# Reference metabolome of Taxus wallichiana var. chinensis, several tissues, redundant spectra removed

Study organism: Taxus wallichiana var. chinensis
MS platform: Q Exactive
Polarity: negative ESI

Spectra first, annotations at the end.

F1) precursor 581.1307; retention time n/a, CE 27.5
59.0137/0.082 = C2H3O2-
116.9284/0.064
121.0293/0.034 = C7H5O2-
125.0247/0.039 = C6H5O3-
243.0300/0.459 = C13H7O5-
257.0456/0.166 = C14H9O5-
271.0249/0.439
285.0406/0.476 = C15H9O6-
286.0484/0.075 = C15H10O6-•
299.0211/0.126
300.0271/0.069 = C15H8O7-•
314.0433/0.565 = C16H10O7-•
315.0507/0.071 = C16H11O7-
581.1302/1.000 = C29H25O13- precursor
F2) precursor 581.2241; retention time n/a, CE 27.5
59.0139/0.051 = C2H3O2-
60.9931/0.127 = CHO3-
88.9880/1.000 = C2HO4-
121.0294/0.043 = C7H5O2-
F3) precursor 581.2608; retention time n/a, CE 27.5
59.0139/0.469 = C2H3O2-
71.0137/0.052 = C3H3O2-
102.8962/0.049
121.0295/1.000 = C7H5O2-
137.0250/0.066 = C7H5O3-
217.8276/0.054
289.0720/0.063 = C15H13O6-
384.3470/0.052
F4) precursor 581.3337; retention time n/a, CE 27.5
59.0138/1.000 = C2H3O2-
461.2910/0.069 = C27H41O6-
521.3127/0.149 = C29H45O8- (loss of C2H4O2)
581.3331/0.174 = C31H49O10- precursor
F5) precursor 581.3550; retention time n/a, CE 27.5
59.0138/0.506 = C2H3O2-
71.0138/0.256 = C3H3O2-
73.0295/0.076 = C3H5O2-
83.0137/0.044 = C4H3O2-
85.0294/0.090 = C4H5O2-
89.0244/0.253 = C3H5O3-
101.0245/0.224 = C4H5O3-
113.0243/0.130 = C5H5O3-
119.0347/0.068 = C4H7O4-
359.2793/0.047
521.3332/1.000 = C26H49O10- (loss of C2H4O2)

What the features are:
F1 (581.1307): C29H25O13-; most likely C29H26O13 as [M-H]-. No structure assigned. Class: Flavonoids. (p = 0.99).
Chance of each structure for C29H26O13 [M-H]-: COc1cc(-c2oc3cc(O)cc(O)c3c(=O)c2OC2OC(COC(=O)c3ccccc3)C(O)C(O)C2O)ccc1O (in silico) (20%); something else (80%)
F2 (581.2241): Ion formula C28H37O13-; adduct and structure open.
F3 (581.2608): Ion formula probably C29H41O12-. (p = 0.84)
F4 (581.3337): Ion formula C31H49O10-; adduct and structure open. Class: Steroids and steroid derivatives.
F5 (581.3550): Ion formula probably C28H53O12-.
